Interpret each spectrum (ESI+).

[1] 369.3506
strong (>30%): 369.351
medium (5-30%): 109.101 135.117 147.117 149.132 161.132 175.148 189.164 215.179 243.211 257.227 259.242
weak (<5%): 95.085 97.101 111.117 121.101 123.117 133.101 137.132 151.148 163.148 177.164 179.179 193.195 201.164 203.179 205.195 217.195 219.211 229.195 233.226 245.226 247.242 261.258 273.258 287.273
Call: Composition C27H45+; not identified further. RT = 1727 s.
Peak formulas, by exact mass: 95.085 = C7H11+; 97.101 = C7H13+; 109.101 = C8H13+; 111.117 = C8H15+; 121.101 = C9H13+; 123.117 = C9H15+; 133.101 = C10H13+; 135.117 = C10H15+; 137.132 = C10H17+; 147.117 = C11H15+; 149.132 = C11H17+; 151.148 = C11H19+; 161.132 = C12H17+; 163.148 = C12H19+; 175.148 = C13H19+; 177.164 = C13H21+; 179.179 = C13H23+; 189.164 = C14H21+; 193.195 = C14H25+; 201.164 = C15H21+; 203.179 = C15H23+; 205.195 = C15H25+; 215.179 = C16H23+; 217.195 = C16H25+; 219.211 = C16H27+; 229.195 = C17H25+; 233.226 = C17H29+; 243.211 = C18H27+; 245.226 = C18H29+; 247.242 = C18H31+; 257.227 = C19H29+; 259.242 = C19H31+; 261.258 = C19H33+; 273.258 = C20H33+; 287.273 = C21H35+; 369.351 = C27H45+ precursor

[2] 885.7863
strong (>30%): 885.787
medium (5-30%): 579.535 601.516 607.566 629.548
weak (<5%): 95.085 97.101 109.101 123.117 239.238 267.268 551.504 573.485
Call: Likely formula C55H106O6 ([M+Na]+, ion C55H106NaO6+). RT = 1760 s.
Peak formulas, by exact mass: 95.085 = C7H11+; 109.101 = C8H13+; 267.268 = C18H35O+; 551.504 = C35H67O4+; 573.485 = C35H66NaO4+; 579.535 = C37H71O4+; 601.516 = C37H70NaO4+; 607.566 = C39H75O4+; 629.548 = C39H74NaO4+; 885.787 = C55H106NaO6+ precursor

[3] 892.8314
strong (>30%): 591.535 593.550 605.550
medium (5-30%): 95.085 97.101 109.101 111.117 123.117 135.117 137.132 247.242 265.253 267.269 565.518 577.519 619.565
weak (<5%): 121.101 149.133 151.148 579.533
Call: Level 3: TG 53:1 | C56H106O6 | [M+NH4]+. RT = 1731 s.
Peak formulas, by exact mass: 95.085 = C7H11+; 97.101 = C7H13+; 109.101 = C8H13+; 111.117 = C8H15+; 121.101 = C9H13+; 123.117 = C9H15+; 135.117 = C10H15+; 137.132 = C10H17+; 151.148 = C11H19+; 247.242 = C18H31+; 265.253 = C18H33O+; 267.269 = C18H35O+; 565.518 = C36H69O4+; 577.519 = C37H69O4+; 579.533 = C37H71O4+; 591.535 = C38H71O4+; 593.550 = C38H73O4+; 605.550 = C39H73O4+; 619.565 = C40H75O4+

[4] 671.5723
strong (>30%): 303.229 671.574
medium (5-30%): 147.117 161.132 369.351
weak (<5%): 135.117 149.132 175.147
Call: Level 3: C45H76O2 | [M+Na]+ | CE 18:2 or isomer. The chain is known only by its carbons and double bonds. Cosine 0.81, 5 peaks. RT = 1730 s.
Peak formulas, by exact mass: 161.132 = C12H17+; 303.229 = C18H32NaO2+; 369.351 = C27H45+; 671.574 = C45H76NaO2+ precursor

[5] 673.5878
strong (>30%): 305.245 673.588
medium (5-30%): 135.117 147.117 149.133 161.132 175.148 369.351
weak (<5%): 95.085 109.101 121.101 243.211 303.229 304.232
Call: Likely formula C45H78O2 ([M+Na]+, ion C45H78NaO2+). Likely class: Steroids and steroid derivatives. RT = 1759 s.
Peak formulas, by exact mass: 95.085 = C7H11+; 109.101 = C8H13+; 135.117 = C10H15+; 147.117 = C11H15+; 149.133 = C11H17+; 161.132 = C12H17+; 175.148 = C13H19+; 303.229 = C18H32NaO2+; 305.245 = C18H34NaO2+; 369.351 = C27H45+; 673.588 = C45H78NaO2+ precursor

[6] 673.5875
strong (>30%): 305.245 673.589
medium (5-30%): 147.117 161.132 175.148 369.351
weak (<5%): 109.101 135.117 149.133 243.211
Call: Likely formula C45H78O2 ([M+Na]+, ion C45H78NaO2+). RT = 1751 s.
Peak formulas, by exact mass: 147.117 = C11H15+; 149.133 = C11H17+; 161.132 = C12H17+; 175.148 = C13H19+; 305.245 = C18H34NaO2+; 369.351 = C27H45+; 673.589 = C45H78NaO2+ precursor

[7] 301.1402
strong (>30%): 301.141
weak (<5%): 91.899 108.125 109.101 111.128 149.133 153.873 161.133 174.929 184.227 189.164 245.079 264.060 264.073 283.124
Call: Best ion formula, uncertain: C16H22NaO4+. RT = 1741 s.
Possible structures for C16H22O4 [M+Na]+ (probability): 0.34 Dibutyl phthalate, CCCCOC(=O)c1ccccc1C(=O)OCCCC; 0.66 none of these
Peak formulas, by exact mass: 109.101 = C8H13+; 149.133 = C11H17+; 161.133 = C12H17+; 189.164 = C14H21+; 245.079 = C12H14NaO4+; 301.141 = C16H22NaO4+ precursor

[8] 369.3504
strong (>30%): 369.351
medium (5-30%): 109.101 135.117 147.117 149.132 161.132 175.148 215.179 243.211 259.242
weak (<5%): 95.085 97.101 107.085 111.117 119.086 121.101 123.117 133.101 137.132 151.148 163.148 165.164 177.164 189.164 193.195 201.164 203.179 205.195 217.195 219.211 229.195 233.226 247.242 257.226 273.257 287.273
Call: Composition C27H45+; not identified further. RT = 1755 s.
Peak formulas, by exact mass: 95.085 = C7H11+; 97.101 = C7H13+; 107.085 = C8H11+; 109.101 = C8H13+; 111.117 = C8H15+; 119.086 = C9H11+; 121.101 = C9H13+; 123.117 = C9H15+; 133.101 = C10H13+; 135.117 = C10H15+; 137.132 = C10H17+; 147.117 = C11H15+; 149.132 = C11H17+; 151.148 = C11H19+; 161.132 = C12H17+; 163.148 = C12H19+; 165.164 = C12H21+; 175.148 = C13H19+; 177.164 = C13H21+; 189.164 = C14H21+; 193.195 = C14H25+; 201.164 = C15H21+; 203.179 = C15H23+; 205.195 = C15H25+; 215.179 = C16H23+; 217.195 = C16H25+; 219.211 = C16H27+; 229.195 = C17H25+; 233.226 = C17H29+; 243.211 = C18H27+; 247.242 = C18H31+; 257.226 = C19H29+; 259.242 = C19H31+; 273.257 = C20H33+; 287.273 = C21H35+; 369.351 = C27H45+ precursor

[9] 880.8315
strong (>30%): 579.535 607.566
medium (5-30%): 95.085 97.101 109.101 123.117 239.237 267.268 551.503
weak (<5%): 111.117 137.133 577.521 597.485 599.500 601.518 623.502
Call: triacylglycerol; TG 52:0; C55H106O6; [M+NH4]+. RT = 1760 s.
Peak formulas, by exact mass: 95.085 = C7H11+; 97.101 = C7H13+; 109.101 = C8H13+; 111.117 = C8H15+; 123.117 = C9H15+; 239.237 = C16H31O+; 267.268 = C18H35O+; 551.503 = C35H67O4+; 579.535 = C37H71O4+; 607.566 = C39H75O4+

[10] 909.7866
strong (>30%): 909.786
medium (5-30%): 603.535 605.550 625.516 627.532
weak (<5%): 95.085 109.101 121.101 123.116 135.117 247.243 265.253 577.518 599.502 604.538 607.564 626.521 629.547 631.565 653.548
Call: Likely formula C57H106O6 ([M+Na]+, ion C57H106NaO6+). RT = 1735 s.
Peak formulas, by exact mass: 95.085 = C7H11+; 109.101 = C8H13+; 121.101 = C9H13+; 123.116 = C9H15+; 135.117 = C10H15+; 265.253 = C18H33O+; 603.535 = C39H71O4+; 625.516 = C39H70NaO4+; 629.547 = C39H74NaO4+; 653.548 = C41H74NaO4+; 909.786 = C57H106NaO6+ precursor

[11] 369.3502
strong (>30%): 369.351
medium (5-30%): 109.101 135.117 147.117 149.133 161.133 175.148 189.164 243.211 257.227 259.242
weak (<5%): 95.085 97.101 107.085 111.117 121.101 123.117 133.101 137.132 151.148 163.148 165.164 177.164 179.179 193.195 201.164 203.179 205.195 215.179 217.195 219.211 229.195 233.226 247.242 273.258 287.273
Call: Composition C27H45+; not identified further. RT = 1746 s.
Peak formulas, by exact mass: 95.085 = C7H11+; 97.101 = C7H13+; 107.085 = C8H11+; 109.101 = C8H13+; 111.117 = C8H15+; 121.101 = C9H13+; 123.117 = C9H15+; 133.101 = C10H13+; 135.117 = C10H15+; 137.132 = C10H17+; 147.117 = C11H15+; 149.133 = C11H17+; 151.148 = C11H19+; 161.133 = C12H17+; 163.148 = C12H19+; 165.164 = C12H21+; 175.148 = C13H19+; 177.164 = C13H21+; 179.179 = C13H23+; 189.164 = C14H21+; 193.195 = C14H25+; 201.164 = C15H21+; 203.179 = C15H23+; 205.195 = C15H25+; 215.179 = C16H23+; 217.195 = C16H25+; 219.211 = C16H27+; 229.195 = C17H25+; 233.226 = C17H29+; 243.211 = C18H27+; 247.242 = C18H31+; 257.227 = C19H29+; 259.242 = C19H31+; 273.258 = C20H33+; 287.273 = C21H35+; 369.351 = C27H45+ precursor

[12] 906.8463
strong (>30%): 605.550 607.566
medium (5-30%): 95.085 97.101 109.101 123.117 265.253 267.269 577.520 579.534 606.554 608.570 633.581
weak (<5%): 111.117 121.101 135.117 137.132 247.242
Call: Lipid: TG 54:1 (C57H108O6, [M+NH4]+). Sum composition; the individual chains are not resolved. RT = 1754 s.
Peak formulas, by exact mass: 95.085 = C7H11+; 97.101 = C7H13+; 109.101 = C8H13+; 111.117 = C8H15+; 123.117 = C9H15+; 135.117 = C10H15+; 265.253 = C18H33O+; 267.269 = C18H35O+; 577.520 = C37H69O4+; 579.534 = C37H71O4+; 605.550 = C39H73O4+; 607.566 = C39H75O4+; 633.581 = C41H77O4+

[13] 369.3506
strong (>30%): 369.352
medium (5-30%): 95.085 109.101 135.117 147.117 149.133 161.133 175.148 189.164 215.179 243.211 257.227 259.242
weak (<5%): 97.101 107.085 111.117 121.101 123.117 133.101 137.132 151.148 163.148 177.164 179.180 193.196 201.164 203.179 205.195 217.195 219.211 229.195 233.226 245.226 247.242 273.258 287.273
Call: Composition C27H45+; not identified further. Likely class: Steroids and steroid derivatives. RT = 1737 s.
Peak formulas, by exact mass: 95.085 = C7H11+; 97.101 = C7H13+; 107.085 = C8H11+; 109.101 = C8H13+; 111.117 = C8H15+; 121.101 = C9H13+; 123.117 = C9H15+; 133.101 = C10H13+; 135.117 = C10H15+; 137.132 = C10H17+; 147.117 = C11H15+; 149.133 = C11H17+; 151.148 = C11H19+; 161.133 = C12H17+; 163.148 = C12H19+; 175.148 = C13H19+; 177.164 = C13H21+; 179.180 = C13H23+; 189.164 = C14H21+; 193.196 = C14H25+; 201.164 = C15H21+; 203.179 = C15H23+; 205.195 = C15H25+; 215.179 = C16H23+; 217.195 = C16H25+; 219.211 = C16H27+; 229.195 = C17H25+; 233.226 = C17H29+; 243.211 = C18H27+; 245.226 = C18H29+; 247.242 = C18H31+; 257.227 = C19H29+; 259.242 = C19H31+; 273.258 = C20H33+; 287.273 = C21H35+; 369.352 = C27H45+ precursor

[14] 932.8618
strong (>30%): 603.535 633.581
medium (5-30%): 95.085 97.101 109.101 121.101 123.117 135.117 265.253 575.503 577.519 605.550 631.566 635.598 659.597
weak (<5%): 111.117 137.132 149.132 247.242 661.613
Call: [M+NH4]+ of TG 56:2, C59H110O6 (rule-based lipid annotation). RT = 1758 s.
Peak formulas, by exact mass: 95.085 = C7H11+; 97.101 = C7H13+; 109.101 = C8H13+; 111.117 = C8H15+; 121.101 = C9H13+; 123.117 = C9H15+; 135.117 = C10H15+; 137.132 = C10H17+; 149.132 = C11H17+; 247.242 = C18H31+; 265.253 = C18H33O+; 575.503 = C37H67O4+; 577.519 = C37H69O4+; 603.535 = C39H71O4+; 605.550 = C39H73O4+; 631.566 = C41H75O4+; 633.581 = C41H77O4+; 635.598 = C41H79O4+; 659.597 = C43H79O4+

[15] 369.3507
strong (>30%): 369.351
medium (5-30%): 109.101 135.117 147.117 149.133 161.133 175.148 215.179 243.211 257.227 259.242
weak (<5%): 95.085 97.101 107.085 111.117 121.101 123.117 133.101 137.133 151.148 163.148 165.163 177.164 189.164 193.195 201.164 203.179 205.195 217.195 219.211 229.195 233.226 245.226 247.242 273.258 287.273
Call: Composition C27H45+; not identified further. RT = 1764 s.
Peak formulas, by exact mass: 95.085 = C7H11+; 97.101 = C7H13+; 107.085 = C8H11+; 109.101 = C8H13+; 111.117 = C8H15+; 121.101 = C9H13+; 123.117 = C9H15+; 133.101 = C10H13+; 135.117 = C10H15+; 137.133 = C10H17+; 147.117 = C11H15+; 149.133 = C11H17+; 151.148 = C11H19+; 161.133 = C12H17+; 163.148 = C12H19+; 165.163 = C12H21+; 175.148 = C13H19+; 177.164 = C13H21+; 189.164 = C14H21+; 193.195 = C14H25+; 201.164 = C15H21+; 203.179 = C15H23+; 205.195 = C15H25+; 215.179 = C16H23+; 217.195 = C16H25+; 219.211 = C16H27+; 229.195 = C17H25+; 233.226 = C17H29+; 243.211 = C18H27+; 245.226 = C18H29+; 247.242 = C18H31+; 257.227 = C19H29+; 259.242 = C19H31+; 273.258 = C20H33+; 287.273 = C21H35+; 369.351 = C27H45+ precursor

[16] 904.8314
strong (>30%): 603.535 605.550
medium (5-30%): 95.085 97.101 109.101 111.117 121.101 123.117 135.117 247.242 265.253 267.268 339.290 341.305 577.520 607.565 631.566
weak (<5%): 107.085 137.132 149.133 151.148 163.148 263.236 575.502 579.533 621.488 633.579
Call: [M+NH4]+ of TG 54:2, C57H106O6 (rule-based lipid annotation). RT = 1735 s.
Peak formulas, by exact mass: 95.085 = C7H11+; 97.101 = C7H13+; 109.101 = C8H13+; 111.117 = C8H15+; 121.101 = C9H13+; 123.117 = C9H15+; 135.117 = C10H15+; 247.242 = C18H31+; 265.253 = C18H33O+; 267.268 = C18H35O+; 339.290 = C21H39O3+; 341.305 = C21H41O3+; 577.520 = C37H69O4+; 603.535 = C39H71O4+; 605.550 = C39H73O4+; 607.565 = C39H75O4+; 631.566 = C41H75O4+

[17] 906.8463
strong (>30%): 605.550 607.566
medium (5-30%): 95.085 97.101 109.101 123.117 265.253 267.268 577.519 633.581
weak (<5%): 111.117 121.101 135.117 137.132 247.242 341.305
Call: Lipid: TG 54:1 (C57H108O6, [M+NH4]+). RT = 1762 s.
Peak formulas, by exact mass: 95.085 = C7H11+; 97.101 = C7H13+; 109.101 = C8H13+; 111.117 = C8H15+; 123.117 = C9H15+; 265.253 = C18H33O+; 267.268 = C18H35O+; 577.519 = C37H69O4+; 605.550 = C39H73O4+; 607.566 = C39H75O4+; 633.581 = C41H77O4+

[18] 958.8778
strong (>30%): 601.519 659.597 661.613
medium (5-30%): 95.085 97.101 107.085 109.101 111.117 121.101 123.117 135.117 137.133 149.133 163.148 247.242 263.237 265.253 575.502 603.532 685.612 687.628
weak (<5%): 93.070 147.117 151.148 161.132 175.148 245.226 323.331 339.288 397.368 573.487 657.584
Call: Level 3: TG 58:3 | C61H112O6 | [M+NH4]+. RT = 1763 s.
Peak formulas, by exact mass: 93.070 = C7H9+; 95.085 = C7H11+; 97.101 = C7H13+; 107.085 = C8H11+; 109.101 = C8H13+; 111.117 = C8H15+; 121.101 = C9H13+; 123.117 = C9H15+; 135.117 = C10H15+; 137.133 = C10H17+; 149.133 = C11H17+; 163.148 = C12H19+; 245.226 = C18H29+; 247.242 = C18H31+; 263.237 = C18H31O+; 265.253 = C18H33O+; 397.368 = C25H49O3+; 575.502 = C37H67O4+; 601.519 = C39H69O4+; 659.597 = C43H79O4+; 661.613 = C43H81O4+; 685.612 = C45H81O4+; 687.628 = C45H83O4+

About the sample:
Species: Homo sapiens
MS platform: LTQ Velos ETD
Sample: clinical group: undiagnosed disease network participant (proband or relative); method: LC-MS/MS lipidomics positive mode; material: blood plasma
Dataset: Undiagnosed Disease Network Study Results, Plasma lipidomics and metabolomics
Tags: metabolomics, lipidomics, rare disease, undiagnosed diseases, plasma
